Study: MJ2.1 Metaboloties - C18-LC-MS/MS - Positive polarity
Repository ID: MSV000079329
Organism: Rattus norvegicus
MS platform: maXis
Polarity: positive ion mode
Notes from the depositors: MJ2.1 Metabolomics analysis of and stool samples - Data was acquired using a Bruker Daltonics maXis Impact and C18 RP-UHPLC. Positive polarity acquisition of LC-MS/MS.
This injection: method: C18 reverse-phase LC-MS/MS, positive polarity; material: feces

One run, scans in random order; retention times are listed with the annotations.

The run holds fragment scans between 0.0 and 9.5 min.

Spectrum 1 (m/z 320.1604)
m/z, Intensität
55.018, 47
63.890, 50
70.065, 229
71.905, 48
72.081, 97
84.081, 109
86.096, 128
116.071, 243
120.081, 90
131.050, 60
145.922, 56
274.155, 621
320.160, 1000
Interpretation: Ion formula probably C16H22N3O4+. Another ion of the same compound would help confirm this. Estimated probability 0.66. Elutes at 2.39 min.
Peak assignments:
- 320.160 = C16H22N3O4+ (precursor)
- 274.155 = C15H20N3O2+ (loss of CH2O2)
- 131.050 = C9H7O+
- 120.081 = C8H10N+
- 116.071 = C5H10NO2+
- 86.096 = C5H12N+
- 84.081 = C5H10N+
- 72.081 = C4H10N+
- 70.065 = C4H8N+
- 55.018 = C3H3O+

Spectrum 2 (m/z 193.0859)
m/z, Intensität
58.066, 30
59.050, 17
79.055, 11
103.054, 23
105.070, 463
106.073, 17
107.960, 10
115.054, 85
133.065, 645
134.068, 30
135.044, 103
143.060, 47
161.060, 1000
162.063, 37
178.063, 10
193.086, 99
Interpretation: Composition C11H13O3+; not identified further. Class: Phenols. Estimated probability 1.00. Elutes at 2.02 min.
Peak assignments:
- 193.086 = C11H13O3+ (precursor)
- 161.060 = C10H9O2+ (loss of CH4O)
- 135.044 = C8H7O2+ (loss of C3H6O)
- 133.065 = C9H9O+ (loss of C2H4O2)
- 115.054 = C9H7+ (loss of C2H6O3)
- 105.070 = C8H9+ (loss of C3H4O3)

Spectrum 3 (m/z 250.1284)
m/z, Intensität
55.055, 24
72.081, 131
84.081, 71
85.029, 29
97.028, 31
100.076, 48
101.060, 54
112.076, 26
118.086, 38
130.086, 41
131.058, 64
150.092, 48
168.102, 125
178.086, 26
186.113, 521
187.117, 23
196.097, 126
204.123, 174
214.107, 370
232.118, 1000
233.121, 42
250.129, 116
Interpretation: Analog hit: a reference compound | CC(C)CC(NC(C=O)C(O)C(O)C(O)CO)C(=O)O | [M+H]+ | delta -44.0262 | -C2H4O. That gives C10H19NO6 ([M+H]+). The scaffold is a hypothesis. Elutes at 0.36 min.
Peak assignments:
- 250.129 = C10H20NO6+ (precursor)
- 232.118 = C10H18NO5+ (loss of H2O)
- 214.107 = C10H16NO4+ (loss of 2 H2O)
- 204.123 = C9H18NO4+ (loss of CH2O2)
- 196.097 = C10H14NO3+ (loss of 3 H2O)
- 186.113 = C9H16NO3+ (loss of CH2O2 + H2O)
- 168.102 = C9H14NO2+ (loss of CH6O4)
- 150.092 = C9H12NO+
- 130.086 = C6H12NO2+
- 97.028 = C5H5O2+
- 85.029 = C4H5O2+
- 84.081 = C5H10N+

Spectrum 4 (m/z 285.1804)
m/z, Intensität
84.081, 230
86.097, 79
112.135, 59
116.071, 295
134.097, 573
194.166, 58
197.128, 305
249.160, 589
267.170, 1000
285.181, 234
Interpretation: Composition C14H25N2O4+; not identified further. Estimated probability 0.99. Elutes at 1.92 min.
Peak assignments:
- 285.181 = C14H25N2O4+ (precursor)
- 267.170 = C14H23N2O3+ (loss of H2O)
- 249.160 = C14H21N2O2+ (loss of 2 H2O)
- 197.128 = C10H17N2O2+ (loss of C4H8O2)
- 134.097 = C9H12N+
- 116.071 = C5H10NO2+
- 86.097 = C5H12N+
- 84.081 = C5H10N+

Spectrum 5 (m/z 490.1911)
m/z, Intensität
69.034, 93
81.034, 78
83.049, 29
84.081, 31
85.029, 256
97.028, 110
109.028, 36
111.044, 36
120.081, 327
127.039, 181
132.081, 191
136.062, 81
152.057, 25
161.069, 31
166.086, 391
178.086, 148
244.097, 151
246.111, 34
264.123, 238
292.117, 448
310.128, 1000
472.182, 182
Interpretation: Composition C21H32NO12+; not identified further. Class: Carboxylic acids and derivatives. Estimated probability 1.00. Elutes at 0.47 min.
Peak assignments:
- 472.182 = C21H30NO11+ (loss of H2O)
- 310.128 = C15H20NO6+
- 292.117 = C15H18NO5+
- 264.123 = C14H18NO4+
- 244.097 = C14H14NO3+
- 178.086 = C10H12NO2+
- 166.086 = C9H12NO2+
- 132.081 = C9H10N+
- 127.039 = C6H7O3+
- 120.081 = C8H10N+
- 97.028 = C5H5O2+
- 85.029 = C4H5O2+
- 81.034 = C5H5O+
- 69.034 = C4H5O+

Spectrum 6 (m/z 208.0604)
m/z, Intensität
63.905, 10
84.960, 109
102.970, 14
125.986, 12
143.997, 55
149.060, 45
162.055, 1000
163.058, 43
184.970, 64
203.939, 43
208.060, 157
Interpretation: Likely formula C10H9NO4 ([M+H]+, ion C10H10NO4+). Estimated probability 0.91. Elutes at 1.33 min.
Peak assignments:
- 208.060 = C10H10NO4+ (precursor)
- 162.055 = C9H8NO2+ (loss of CH2O2)
- 149.060 = C9H9O2+ (loss of CHNO2)

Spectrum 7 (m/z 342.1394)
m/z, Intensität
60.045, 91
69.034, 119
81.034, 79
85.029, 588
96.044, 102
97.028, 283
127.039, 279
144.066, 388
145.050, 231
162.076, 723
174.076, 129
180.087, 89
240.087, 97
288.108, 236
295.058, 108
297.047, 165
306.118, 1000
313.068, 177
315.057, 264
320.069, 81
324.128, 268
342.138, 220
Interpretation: Likely formula C12H23NO10 ([M+H]+, ion C12H24NO10+). Estimated probability 0.95. Elutes at 0.27 min.
Peak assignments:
- 342.138 = C12H24NO10+ (precursor)
- 324.128 = C12H22NO9+ (loss of H2O)
- 306.118 = C12H20NO8+ (loss of 2 H2O)
- 288.108 = C12H18NO7+ (loss of 3 H2O)
- 240.087 = C11H14NO5+
- 180.087 = C6H14NO5+
- 174.076 = C7H12NO4+
- 162.076 = C6H12NO4+
- 145.050 = C6H9O4+
- 144.066 = C6H10NO3+
- 127.039 = C6H7O3+
- 97.028 = C5H5O2+
- 96.044 = C5H6NO+
- 85.029 = C4H5O2+
- 81.034 = C5H5O+
- 69.034 = C4H5O+
- 60.045 = C2H6NO+

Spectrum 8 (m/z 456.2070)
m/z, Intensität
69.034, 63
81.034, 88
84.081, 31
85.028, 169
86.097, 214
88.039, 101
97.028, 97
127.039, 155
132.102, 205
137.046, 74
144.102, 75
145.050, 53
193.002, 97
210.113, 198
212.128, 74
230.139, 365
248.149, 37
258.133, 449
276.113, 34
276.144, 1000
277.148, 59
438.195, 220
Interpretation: Likely formula C18H33NO12 ([M+H]+, ion C18H34NO12+). Estimated probability 0.95. Elutes at 0.41 min.
Peak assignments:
- 438.195 = C18H32NO11+ (loss of H2O)
- 276.144 = C12H22NO6+
- 258.133 = C12H20NO5+
- 230.139 = C11H20NO4+
- 212.128 = C11H18NO3+
- 210.113 = C11H16NO3+
- 145.050 = C6H9O4+
- 144.102 = C7H14NO2+
- 132.102 = C6H14NO2+
- 127.039 = C6H7O3+
- 97.028 = C5H5O2+
- 88.039 = C3H6NO2+
- 86.097 = C5H12N+
- 85.028 = C4H5O2+
- 81.034 = C5H5O+
- 69.034 = C4H5O+
Candidates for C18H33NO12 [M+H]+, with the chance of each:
- CC(C)CC(NCC1(O)OCC(O)C(OC2OC(CO)C(O)C(O)C2O)C1O)C(=O)O 0.23
- CC(C)CC(NCC1(O)OC(CO)C(OC2OC(CO)C(O)C(O)C2O)C1O)C(=O)O 0.13
- not listed 0.64

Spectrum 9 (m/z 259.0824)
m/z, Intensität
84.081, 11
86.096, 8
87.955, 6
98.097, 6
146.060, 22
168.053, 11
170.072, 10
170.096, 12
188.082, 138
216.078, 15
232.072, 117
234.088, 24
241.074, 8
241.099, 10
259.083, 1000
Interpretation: Likely formula C12H10N4O3 ([M+H]+, ion C12H11N4O3+). Class: Pteridines and derivatives. Estimated probability 0.95. Elutes at 2.37 min.
Peak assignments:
- 259.083 = C12H11N4O3+ (precursor)
- 232.072 = C11H10N3O3+ (loss of HCN)
- 216.078 = C11H10N3O2+ (loss of HNCO)
- 188.082 = C10H10N3O+ (loss of C2HNO2)
- 170.072 = C10H8N3+ (loss of C2H3NO3)
- 146.060 = C9H8NO+
Candidates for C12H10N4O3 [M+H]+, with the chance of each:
- 8-methoxy-7-methyl-1H-benzo[g]pteridine-2,4-dione, COc1cc2nc3[nH]c(=O)[nH]c(=O)c3nc2cc1C 0.09
- 11-hydroxylumichrome, Cc1cc2nc3[nH]c(=O)[nH]c(=O)c3nc2cc1CO 0.07
- not listed 0.84

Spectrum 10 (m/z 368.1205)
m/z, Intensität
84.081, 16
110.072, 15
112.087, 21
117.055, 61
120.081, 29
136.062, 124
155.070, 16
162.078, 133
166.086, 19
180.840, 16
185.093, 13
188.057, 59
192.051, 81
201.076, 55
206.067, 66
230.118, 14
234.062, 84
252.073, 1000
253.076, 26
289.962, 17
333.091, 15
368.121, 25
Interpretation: Likely formula C14H17N5O7 ([M+H]+, ion C14H18N5O7+). Class: Purine nucleosides. Estimated probability 0.99. Elutes at 0.68 min.
Peak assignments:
- 368.121 = C14H18N5O7+ (precursor)
- 252.073 = C9H10N5O4+
- 234.062 = C9H8N5O3+
- 206.067 = C8H8N5O2+
- 192.051 = C7H6N5O2+
- 188.057 = C8H6N5O+
- 162.078 = C7H8N5+
- 136.062 = C5H6N5+
- 117.055 = C5H9O3+
Candidates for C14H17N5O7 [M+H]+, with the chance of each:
- O=C(O)CC(Nc1ncnc2c1ncn2C1CC(O)C(CO)O1)C(=O)O (in silico) 0.21
- not listed 0.79

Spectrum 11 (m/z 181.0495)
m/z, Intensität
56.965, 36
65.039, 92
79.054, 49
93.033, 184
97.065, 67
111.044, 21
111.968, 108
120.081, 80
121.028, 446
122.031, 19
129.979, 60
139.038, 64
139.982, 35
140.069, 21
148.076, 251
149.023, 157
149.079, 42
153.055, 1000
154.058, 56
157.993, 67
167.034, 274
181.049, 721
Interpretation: Composition C9H9O4+; not identified further. Estimated probability 1.00. Elutes at 2.25 min.
Peak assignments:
- 181.049 = C9H9O4+ (precursor)
- 167.034 = C8H7O4+ (loss of CH2)
- 153.055 = C8H9O3+ (loss of CO)
- 149.023 = C8H5O3+ (loss of CH4O)
- 139.038 = C7H7O3+ (loss of C2H2O)
- 121.028 = C7H5O2+ (loss of C2H4O2)
- 97.065 = C6H9O+ (loss of C3O3)
- 93.033 = C6H5O+ (loss of C3H4O3)
- 79.054 = C6H7+
- 65.039 = C5H5+
Candidates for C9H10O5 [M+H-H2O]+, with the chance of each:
- 2-(5-methoxycarbonylfuran-2-yl)propanoic acid, COC(=O)c1ccc(C(C)C(=O)O)o1 0.13
- not listed 0.87

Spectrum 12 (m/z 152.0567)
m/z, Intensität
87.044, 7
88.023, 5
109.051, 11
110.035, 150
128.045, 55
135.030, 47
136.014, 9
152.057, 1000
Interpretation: Composition C5H6N5O+; not identified further. Class: Imidazopyrimidines. Estimated probability 1.00. Elutes at 0.38 min.
Peak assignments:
- 152.057 = C5H6N5O+ (precursor)
- 135.030 = C5H3N4O+ (loss of NH3)
- 110.035 = C4H4N3O+ (loss of CH2N2)
- 109.051 = C4H5N4+ (loss of HNCO)

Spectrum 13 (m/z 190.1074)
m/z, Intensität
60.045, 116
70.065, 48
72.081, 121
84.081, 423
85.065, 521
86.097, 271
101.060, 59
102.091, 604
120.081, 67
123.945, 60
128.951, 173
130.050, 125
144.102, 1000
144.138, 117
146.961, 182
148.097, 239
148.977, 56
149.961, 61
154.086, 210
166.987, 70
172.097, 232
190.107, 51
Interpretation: Composition C8H16NO4+; not identified further. Class: Carboxylic acids and derivatives. Estimated probability 1.00. Elutes at 0.44 min.
Peak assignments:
- 190.107 = C8H16NO4+ (precursor)
- 172.097 = C8H14NO3+ (loss of H2O)
- 154.086 = C8H12NO2+ (loss of 2 H2O)
- 148.097 = C6H14NO3+ (loss of C2H2O)
- 144.102 = C7H14NO2+ (loss of CH2O2)
- 130.050 = C5H8NO3+ (loss of C3H8O)
- 102.091 = C5H12NO+ (loss of C3H4O3)
- 101.060 = C5H9O2+ (loss of C3H7NO2)
- 86.097 = C5H12N+
- 85.065 = C5H9O+
- 84.081 = C5H10N+
- 72.081 = C4H10N+
- 70.065 = C4H8N+
- 60.045 = C2H6NO+

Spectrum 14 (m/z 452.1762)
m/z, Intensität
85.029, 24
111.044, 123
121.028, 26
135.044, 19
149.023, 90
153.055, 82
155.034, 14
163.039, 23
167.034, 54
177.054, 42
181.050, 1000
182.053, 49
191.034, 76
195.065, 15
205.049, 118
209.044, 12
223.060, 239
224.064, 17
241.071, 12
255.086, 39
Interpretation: Likely formula C18H26O12 ([M+NH4]+, ion C18H30NO12+). Class: Prenol lipids. Estimated probability 1.00. Elutes at 2.25 min.
Peak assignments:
- 223.060 = C11H11O5+
- 205.049 = C11H9O4+
- 191.034 = C10H7O4+
- 181.050 = C9H9O4+
- 177.054 = C10H9O3+
- 167.034 = C8H7O4+
- 153.055 = C8H9O3+
- 149.023 = C8H5O3+
- 111.044 = C6H7O2+
Candidates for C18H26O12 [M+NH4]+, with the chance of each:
- COC(=O)CC1C(C(=O)OC)=COC(OC2OC(CO)C(O)C(O)C2O)C1=CCO 0.35
- not listed 0.65

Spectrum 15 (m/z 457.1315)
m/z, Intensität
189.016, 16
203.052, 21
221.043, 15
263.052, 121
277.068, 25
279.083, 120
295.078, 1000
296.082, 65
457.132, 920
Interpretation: Likely formula C18H26O12 ([M+Na]+, ion C18H26NaO12+). Class: Prenol lipids. Estimated probability 0.99. Elutes at 2.24 min.
Peak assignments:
- 457.132 = C18H26NaO12+ (precursor)
- 295.078 = C12H16NaO7+
- 279.083 = C12H16NaO6+
- 263.052 = C11H12NaO6+
Candidates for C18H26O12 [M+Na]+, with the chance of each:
- COC(=O)CC1C(C(=O)OC)=COC(OC2OC(CO)C(O)C(O)C2O)C1=CCO 0.40
- not listed 0.60

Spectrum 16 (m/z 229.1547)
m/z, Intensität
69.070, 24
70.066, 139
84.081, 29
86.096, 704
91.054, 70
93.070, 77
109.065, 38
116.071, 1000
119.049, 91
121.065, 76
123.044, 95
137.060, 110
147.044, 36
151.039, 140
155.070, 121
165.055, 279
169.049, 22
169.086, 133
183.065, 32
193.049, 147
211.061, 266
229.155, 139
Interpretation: Likely formula C11H20N2O3 ([M+H]+, ion C11H21N2O3+). Class: Carboxylic acids and derivatives. Estimated probability 0.99. Elutes at 0.88 min.
Peak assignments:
- 229.155 = C11H21N2O3+ (precursor)
- 169.086 = C9H13O3+ (loss of C2H8N2)
- 155.070 = C8H11O3+ (loss of C3H10N2)
- 137.060 = C8H9O2+ (loss of C3H12N2O)
- 123.044 = C7H7O2+
- 121.065 = C8H9O+
- 119.049 = C8H7O+
- 116.071 = C5H10NO2+
- 93.070 = C7H9+
- 91.054 = C7H7+
- 86.096 = C5H12N+
- 70.066 = C4H8N+
Candidates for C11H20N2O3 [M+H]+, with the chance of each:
- Leucylproline, CC(C)CC(N)C(=O)N1CCCC1C(=O)O 0.09
- H-Ile-Pro-OH, CCC(C)C(N)C(=O)N1CCCC1C(=O)O 0.08
- not listed 0.83

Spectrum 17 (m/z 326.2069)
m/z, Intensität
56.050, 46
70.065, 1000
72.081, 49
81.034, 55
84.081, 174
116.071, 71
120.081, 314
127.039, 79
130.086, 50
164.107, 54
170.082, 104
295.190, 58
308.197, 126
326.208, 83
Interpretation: Likely formula C16H27N3O4 ([M+H]+, ion C16H28N3O4+). Estimated probability 0.84. Elutes at 0.73 min.
Peak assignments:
- 326.208 = C16H28N3O4+ (precursor)
- 308.197 = C16H26N3O3+ (loss of H2O)
- 170.082 = C8H12NO3+
- 164.107 = C10H14NO+
- 130.086 = C6H12NO2+
- 127.039 = C6H7O3+
- 120.081 = C8H10N+
- 116.071 = C5H10NO2+
- 84.081 = C5H10N+
- 81.034 = C5H5O+
- 72.081 = C4H10N+
- 70.065 = C4H8N+
- 56.050 = C3H6N+
Candidates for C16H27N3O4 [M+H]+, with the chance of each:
- Ile-Pro-Pro, CCC(C)C(N)C(=O)N1CCCC1C(=O)N1CCCC1C(=O)O 0.18
- Leu-Pro-Pro, CC(C)CC(N)C(=O)N1CCCC1C(=O)N1CCCC1C(=O)O 0.11
- Pro-Ile-Pro, CCC(C)C(NC(=O)C1CCCN1)C(=O)N1CCCC1C(=O)O 0.03
- not listed 0.68

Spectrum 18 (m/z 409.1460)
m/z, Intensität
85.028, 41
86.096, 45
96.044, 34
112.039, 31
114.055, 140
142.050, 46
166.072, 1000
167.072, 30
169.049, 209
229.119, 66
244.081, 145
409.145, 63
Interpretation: Composition C16H21N6O7+; not identified further. Another ion of the same compound would help confirm this. Estimated probability 0.93. Elutes at 0.71 min.
Peak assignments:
- 409.145 = C16H21N6O7+ (precursor)
- 244.081 = C10H14NO6+
- 169.049 = C8H9O4+
- 166.072 = C6H8N5O+
- 142.050 = C6H8NO3+
- 114.055 = C5H8NO2+
- 86.096 = C5H12N+
- 85.028 = C4H5O2+

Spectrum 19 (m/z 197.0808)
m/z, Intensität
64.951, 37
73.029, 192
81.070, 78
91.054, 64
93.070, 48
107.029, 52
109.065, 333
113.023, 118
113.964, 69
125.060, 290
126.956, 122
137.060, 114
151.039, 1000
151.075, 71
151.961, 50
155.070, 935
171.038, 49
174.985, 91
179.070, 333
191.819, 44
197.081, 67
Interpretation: Composition C10H13O4+; not identified further. Estimated probability 0.99. Elutes at 2.01 min.
Peak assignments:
- 197.081 = C10H13O4+ (precursor)
- 179.070 = C10H11O3+ (loss of H2O)
- 155.070 = C8H11O3+ (loss of C2H2O)
- 151.075 = C9H11O2+ (loss of CH2O2)
- 151.039 = C8H7O3+ (loss of C2H6O)
- 137.060 = C8H9O2+ (loss of C2H4O2)
- 125.060 = C7H9O2+ (loss of C3H4O2)
- 113.023 = C5H5O3+ (loss of C5H8O)
- 109.065 = C7H9O+ (loss of C3H4O3)
- 93.070 = C7H9+
- 91.054 = C7H7+
- 81.070 = C6H9+
- 73.029 = C3H5O2+

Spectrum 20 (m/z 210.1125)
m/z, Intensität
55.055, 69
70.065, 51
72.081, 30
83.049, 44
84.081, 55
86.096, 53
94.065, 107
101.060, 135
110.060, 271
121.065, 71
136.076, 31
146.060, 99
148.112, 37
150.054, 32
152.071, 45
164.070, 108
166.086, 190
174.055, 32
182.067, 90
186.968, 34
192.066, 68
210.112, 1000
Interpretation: Composition C11H16NO3+; not identified further. Estimated probability 0.97. Elutes at 0.47 min.
Peak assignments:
- 210.112 = C11H16NO3+ (precursor)
- 166.086 = C9H12NO2+ (loss of C2H4O)
- 164.070 = C9H10NO2+ (loss of C2H6O)
- 152.071 = C8H10NO2+ (loss of C3H6O)
- 150.054 = C8H8NO2+ (loss of C3H8O)
- 148.112 = C10H14N+ (loss of CH2O3)
- 146.060 = C9H8NO+ (loss of C2H8O2)
- 136.076 = C8H10NO+ (loss of C3H6O2)
- 121.065 = C8H9O+ (loss of C3H7NO2)
- 110.060 = C6H8NO+
- 101.060 = C5H9O2+
- 94.065 = C6H8N+
- 86.096 = C5H12N+
- 84.081 = C5H10N+
- 83.049 = C5H7O+
- 72.081 = C4H10N+
- 70.065 = C4H8N+
- 55.055 = C4H7+

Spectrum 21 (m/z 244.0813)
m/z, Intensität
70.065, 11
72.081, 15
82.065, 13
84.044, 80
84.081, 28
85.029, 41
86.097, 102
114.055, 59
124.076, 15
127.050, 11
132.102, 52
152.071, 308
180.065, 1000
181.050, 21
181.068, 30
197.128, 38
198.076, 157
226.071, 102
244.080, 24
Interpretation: Likely formula C10H13NO6 ([M+H]+, ion C10H14NO6+). Class: Carboxylic acids and derivatives. Estimated probability 0.97. Elutes at 0.59 min.
Peak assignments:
- 244.080 = C10H14NO6+ (precursor)
- 226.071 = C10H12NO5+ (loss of H2O)
- 198.076 = C9H12NO4+ (loss of CH2O2)
- 180.065 = C9H10NO3+ (loss of CH2O2 + H2O)
- 152.071 = C8H10NO2+ (loss of C2H4O4)
- 114.055 = C5H8NO2+
- 85.029 = C4H5O2+
- 84.044 = C4H6NO+
Candidates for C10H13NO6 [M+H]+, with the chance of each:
- 2-(2,6-dioxopiperidin-1-yl)pentanedioic acid, O=C(O)CCC(C(=O)O)N1C(=O)CCCC1=O 0.09
- Cc1cc(O)n(C(CCC(=O)O)C(=O)O)c1O (in silico) 0.04
- not listed 0.87

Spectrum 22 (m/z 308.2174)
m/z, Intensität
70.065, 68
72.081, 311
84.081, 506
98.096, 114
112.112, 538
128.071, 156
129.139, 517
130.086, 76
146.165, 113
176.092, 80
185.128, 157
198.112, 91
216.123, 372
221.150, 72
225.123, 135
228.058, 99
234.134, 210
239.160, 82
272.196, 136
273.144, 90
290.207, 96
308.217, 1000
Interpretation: Likely formula C13H29N3O5 ([M+H]+, ion C13H30N3O5+). Class: Organooxygen compounds. Estimated probability 0.93. Elutes at 0.25 min.
Peak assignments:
- 308.217 = C13H30N3O5+ (precursor)
- 290.207 = C13H28N3O4+ (loss of H2O)
- 272.196 = C13H26N3O3+ (loss of 2 H2O)
- 239.160 = C9H23N2O5+ (loss of C4H7N)
- 234.134 = C10H20NO5+ (loss of C3H10N2)
- 221.150 = C9H21N2O4+ (loss of C4H9NO)
- 216.123 = C10H18NO4+ (loss of C3H12N2O)
- 198.112 = C10H16NO3+
- 176.092 = C7H14NO4+
- 146.165 = C7H20N3+
- 130.086 = C6H12NO2+
- 129.139 = C7H17N2+
- 128.071 = C6H10NO2+
- 112.112 = C7H14N+
- 98.096 = C6H12N+
- 84.081 = C5H10N+
- 72.081 = C4H10N+
- 70.065 = C4H8N+

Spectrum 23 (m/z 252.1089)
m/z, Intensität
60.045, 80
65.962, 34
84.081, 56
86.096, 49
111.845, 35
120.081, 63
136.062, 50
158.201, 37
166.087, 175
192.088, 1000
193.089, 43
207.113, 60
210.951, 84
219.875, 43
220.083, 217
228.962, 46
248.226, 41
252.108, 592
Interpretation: Formula only (level 4): C10H13N5O3, [M+H]+. Elutes at 0.78 min.
Peak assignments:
- 252.108 = C10H14N5O3+ (precursor)
- 220.083 = C9H10N5O2+ (loss of CH4O)
- 192.088 = C8H10N5O+ (loss of C2H4O2)
- 136.062 = C5H6N5+
- 120.081 = C8H10N+
- 84.081 = C5H10N+
- 60.045 = C2H6NO+

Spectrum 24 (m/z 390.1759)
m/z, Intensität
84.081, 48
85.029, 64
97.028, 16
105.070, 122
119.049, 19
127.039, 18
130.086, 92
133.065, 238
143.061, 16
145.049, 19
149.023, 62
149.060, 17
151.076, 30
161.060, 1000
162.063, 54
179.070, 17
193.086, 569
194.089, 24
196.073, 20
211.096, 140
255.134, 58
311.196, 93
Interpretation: Composition C17H28NO9+; not identified further. Class: Organooxygen compounds. Estimated probability 1.00. Elutes at 2.04 min.
Peak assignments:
- 211.096 = C11H15O4+
- 193.086 = C11H13O3+
- 161.060 = C10H9O2+
- 149.023 = C8H5O3+
- 133.065 = C9H9O+
- 105.070 = C8H9+
- 85.029 = C4H5O2+
